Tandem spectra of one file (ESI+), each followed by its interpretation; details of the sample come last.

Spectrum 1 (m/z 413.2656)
    95.0837  199
    105.0713  264
    107.0864  385 C8H11+
    109.1015  274 C8H13+
    111.1194  139
    117.0703  234 C9H9+
    119.0840  175
    121.1082  117
    131.0851  135 C10H11+
    133.0986  226
    135.1153  225
    145.1003  340 C11H13+
    147.1165  673 C11H15+
    149.1335  280
    157.0984  174
    159.1174  1000 C12H15+
    160.1210  157
    161.1342  718
    163.1433  123
    171.1145  275
    173.1333  904 C13H17+
    174.1400  112 C13H18+•
    177.1309  151
    185.1346  298
    187.1469  466
    191.1431  146 C13H19O+
    199.1482  485 C15H19+
    201.1671  237
    203.1776  139
    213.1627  792 C16H21+
    214.1676  125
    227.1780  148
    255.2101  311 C19H27+
    395.3654  583
    396.3687  363
    411.3621  181
Call: Likely formula C24H38O4 ([M+Na]+, ion C24H38NaO4+). It comes off at 8.4 min.

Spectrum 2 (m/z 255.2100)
    105.0670  59
    108.0529  49
    117.0682  62
    128.0654  46
    129.0666  60
    131.0856  820 C10H11+
    132.0909  51
    143.0853  388 C11H11+
    144.0910  61
    157.1002  135 C12H13+ loss of C7H14
    158.1012  46
    159.1145  87
    167.0569  42
    173.1322  1000 C13H17+ loss of C6H10
    173.1797  47
    174.1369  172
    185.1313  767
    186.1367  174
    187.1307  41
    195.1456  44
    199.1523  55
    201.1270  50
    203.1042  42
    210.0422  38
    237.1381  41
Call: Ion formula C19H27+; adduct and structure open. May be an in-source fragment. It comes off at 6.6 min.

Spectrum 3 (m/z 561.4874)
    95.0857  400 C7H11+
    97.1003  251 C7H13+
    99.0804  155 C6H11O+
    105.0688  211 C8H9+
    107.0878  188
    109.1013  553 C8H13+
    111.1163  239 C8H15+
    117.0919  177
    119.0865  374
    121.1020  352 C9H13+
    123.1171  434 C9H15+
    133.0995  375
    135.1184  459
    137.0954  181 C9H13O+
    137.1320  228 C10H17+
    147.1173  860 C11H15+
    149.1313  243
    151.1131  333
    151.1478  177 C11H19+
    161.1316  854 C12H17+
    163.1478  358 C12H19+
    165.1288  322
    165.1638  146 C12H21+
    175.1475  677 C13H19+
    179.1434  236 C12H19O+
    181.1613  154
    189.1617  403
    193.1582  140 C13H21O+
    207.1770  145
    219.2092  194
    221.2242  205
    245.2256  1000 C18H29+
    263.2356  828 C18H31O+
    293.2499  154
    559.3433  135
    561.4853  352 precursor
Call: Ion formula C36H65O4+; adduct and structure open. Likely class: Fatty Acyls. It comes off at 7.4 min.

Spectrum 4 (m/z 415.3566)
    95.0849  77 C7H11+
    107.0870  59
    109.1013  86 C8H13+
    121.1012  45 C9H13+
    123.1167  57 C9H15+
    133.1009  83 C10H13+
    135.1165  97 C10H15+
    145.1012  92 C11H13+
    147.1180  78
    149.0954  47 C10H13O+
    149.1327  56 C11H17+
    157.1008  123 C12H13+
    159.1160  121 C12H15+
    161.0964  56 C11H13O+
    163.1127  58
    173.1326  82 C13H17+
    175.1118  298 C12H15O+
    177.1272  43 C12H17O+
    177.1641  44
    187.1487  45 C14H19+
    189.1277  45 C13H17O+
    199.1482  66 C15H19+
    201.1258  50
    201.1646  39 C15H21+
    211.1469  65 C16H19+
    213.1635  53 C16H21+
    225.1630  46 C17H21+
    229.1591  50 C16H21O+
    239.1800  46
    253.1938  53
    257.1895  42
    379.3369  165 C28H43+ loss of 2 H2O
    380.3333  44
    397.3471  286 C28H45O+ loss of H2O
    398.3488  83
    415.3556  1000 precursor
Call: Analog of 7-Oxocholesterol (CC(C)CCCC(C)C1CCC2C3C(=O)C=C4CC(O)CCC4(C)C3CCC12C); mass difference +14.0157, +CH2. So [M+H]+ of C28H46O2. Reads as one more CH2 (methylated form or homolog). The link is tentative. It comes off at 8.4 min.

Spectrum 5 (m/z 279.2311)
    95.0511  68
    95.0860  1000 C7H11+
    96.0907  109
    105.0704  477 C8H9+
    107.0863  206 C8H11+
    108.0911  67
    109.1004  445 C8H13+
    119.0854  300 C9H11+
    120.0885  105
    121.1022  364
    123.1185  161
    124.1230  61
    131.0865  140
    133.1032  181
    135.1168  281 C10H15+
    136.0850  114
    137.1336  96
    145.1005  140 C11H13+
    147.1169  392 C11H15+
    149.0961  82 C10H13O+
    149.1349  159
    151.1459  118
    152.1074  64
    160.1167  83
    163.1120  109 C11H15O+
    163.1463  140
    173.1296  222
    175.1003  64
    177.1311  107
    185.1293  84
    191.1461  69
    217.1065  63
    224.1272  430
    237.1877  88
    261.1026  70
    277.2221  153
Call: Ion formula C18H31O2+; adduct and structure open. It comes off at 6.2 min.

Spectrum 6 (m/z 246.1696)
    98.0641  58
    105.0679  230
    108.0939  80
    109.0630  74
    109.0955  57
    115.0558  77
    119.0876  178
    121.0962  64
    123.0771  68
    127.0965  53
    129.0725  59
    131.0812  66
    133.0995  140
    137.0931  69
    139.0744  53
    139.1119  55 C9H15O+
    141.0910  57 C8H13O2+
    147.0800  98 C10H11O+ loss of C2H13NO3
    147.1201  62
    148.0854  53
    159.0462  52
    161.0970  79
    163.1120  58 C11H15O+ loss of CH9NO3
    165.0877  72
    168.1123  59
    168.1381  1000 C10H18NO+ loss of C2H6O3
    169.1326  99
    174.0556  58
    175.1118  136 C12H15O+ loss of H9NO3
    179.0364  57
    185.0771  63
    186.1466  582
    189.0896  90
    191.0623  57
    193.0863  79
    199.1541  57
Call: Ion formula C12H24NO4+; adduct and structure open. It comes off at 2.9 min.

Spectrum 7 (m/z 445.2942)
    109.1010  328 C8H13+
    119.0853  172 C9H11+
    133.1015  312 C10H13+
    135.1163  210 C10H15+
    137.1310  185
    145.1018  198 C11H13+
    147.1178  302
    153.0909  171 C9H13O2+
    157.1008  234 C12H13+
    159.1172  293 C12H15+
    161.1334  202
    163.1477  191 C12H19+
    171.1180  170
    185.1314  210 C14H17+
    187.1502  172
    189.1642  258 C14H21+
    191.1055  163 C12H15O2+
    195.1367  176
    197.1311  165
    199.1476  394 C15H19+
    201.1254  161
    206.1543  179
    213.1635  163 C16H21+
    217.1176  180
    217.1566  197
    219.1342  197
    227.1800  161 C17H23+
    235.1654  416
    243.1396  256
    245.1500  180
    271.1694  193 C18H23O2+
    273.2585  174 C20H33+
    289.2187  242
    373.3093  249 C25H41O2+ loss of C2O3
    383.2934  1000 C26H39O2+ loss of CH2O3
    401.3020  177
Call: Ion formula C27H41O5+; adduct and structure open. It comes off at 5.1 min.

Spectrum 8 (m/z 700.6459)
    95.0832  78
    97.1034  65
    123.1182  120
    137.1365  66
    165.1652  70
    167.0571  62
    239.0936  81
    243.0880  62
    247.2458  139
    252.2658  369
    253.2791  76
    254.2896  56
    264.2686  489 C18H34N+
    265.2444  167
    266.2802  64
    270.2747  56
    282.2790  1000 C18H36NO+
    283.2765  289
    300.2881  448 C18H38NO2+
    301.2902  59
    308.2543  92
    318.3003  79 C18H40NO3+
    340.2799  152
    347.3185  78
    403.3864  58
    406.3673  87
    414.9447  80
    533.9196  65
    640.4515  59
    646.5982  76 C38H80NO6+ loss of C4H6
    647.6201  62
    664.6215  172 C42H82NO4+ loss of 2 H2O
    665.6442  117
    682.6229  322
    683.6316  94
    697.5804  66
Call: Ion formula C42H86NO6+; adduct and structure open. It comes off at 11.6 min.

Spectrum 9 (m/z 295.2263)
    95.0512  174
    95.0849  140 C7H11+
    96.0545  92
    105.0707  1000 C8H9+
    107.0865  168
    109.0995  96
    110.1020  93
    111.0833  113
    119.0851  87 C9H11+
    127.0551  82
    128.0616  241 C10H8+•
    129.0699  266 C10H9+
    131.0861  371 C10H11+
    133.0977  129
    135.0816  181
    143.0852  391 C11H11+
    145.0974  170
    147.0857  137
    147.1143  100
    151.1115  556 C10H15O+
    157.1018  150 C12H13+
    161.1321  168 C12H17+
    165.1266  142 C11H17O+
    166.0765  197
    171.1180  485
    172.1183  94
    175.1113  78
    175.1459  110
    181.0981  142
    189.1278  136
    199.1098  181
    210.1128  87
    231.2120  133
    241.1950  91 C18H25+ loss of 3 H2O
    277.2194  243
    293.1736  117
Call: Ion formula C18H31O3+; adduct and structure open. It comes off at 6.3 min.
Candidates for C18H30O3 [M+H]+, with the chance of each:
  CCC(O)CC1=CCCC2(C)C(O)CC3CC12OC3(C)C, p=14%
  CCCC(O)C1=CCCC2(C)C(O)CC3CC12OC3(C)C, p=11%
  CCCCC1=CC(O)CC2(C)CC(O)C3CC12OC3(C)C, p=5%
  something else, p=70%

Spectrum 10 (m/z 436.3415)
    95.0847  39
    109.0658  40
    109.1017  119 C8H13+
    125.0563  39
    125.0942  63
    132.0774  40
    133.0959  78
    135.0807  59 C9H11O+
    135.1185  109
    149.0237  1000 C8H5O3+
    149.0940  37
    150.0257  129
    151.0288  97
    151.1125  38
    160.1211  44
    167.0307  79
    173.1295  76
    181.1108  51
    184.8901  37
    197.1364  39
    200.0554  44
    201.1629  77 C15H21+
    203.1771  68
    208.2100  40
    215.1026  98
    223.1323  62 C13H19O3+
    224.1505  37
    233.1537  88 C15H21O2+
    247.2444  46
    295.2572  45
    307.0847  44
    309.0869  60
    310.3053  39
    314.1304  48
    329.1163  44
    407.2904  52
Call: Ion formula C26H46NO4+; adduct and structure open. Likely class: Benzene and substituted derivatives. It comes off at 8.4 min.
Candidates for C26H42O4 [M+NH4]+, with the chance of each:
  Dinonyl phthalate, CCCCCCCCCOC(=O)c1ccccc1C(=O)OCCCCCCCCC, p=14%
  Octyl decyl phthalate, CCCCCCCCCCOC(=O)c1ccccc1C(=O)OCCCCCCCC, p=6%
  2-octadecoxycarbonylbenzoic acid, CCCCCCCCCCCCCCCCCCOC(=O)c1ccccc1C(=O)O, p=5%
  bis(2-ethylheptyl) benzene-1,2-dicarboxylate, CCCCCC(CC)COC(=O)c1ccccc1C(=O)OCC(CC)CCCCC, p=3%
  something else, p=72%

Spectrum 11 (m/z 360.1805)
    105.0336  1000 C7H5O+
    106.0358  59
    121.1027  20
    135.1189  17
    143.0857  22
    145.0449  27
    159.1238  20
    163.0751  928 C10H11O2+
    164.0768  168
    165.0889  25
    182.0860  21
    197.1335  45
    215.0977  16
    217.0395  22
    219.9494  16
    247.1339  19
    250.0945  21
    265.0692  16
    310.0881  17
    317.1560  16
    317.2099  21
    323.2521  16
    358.3734  17
Call: Ion formula C20H26NO5+; adduct and structure open. Another ion of the same compound would help confirm this. It comes off at 6.3 min.

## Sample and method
Organism: Atta texana
Acquired on: maXis
Extract: dichloromethane-methanol (2:1)
Setting: fungus garden layer C
Material: fungus garden
Method: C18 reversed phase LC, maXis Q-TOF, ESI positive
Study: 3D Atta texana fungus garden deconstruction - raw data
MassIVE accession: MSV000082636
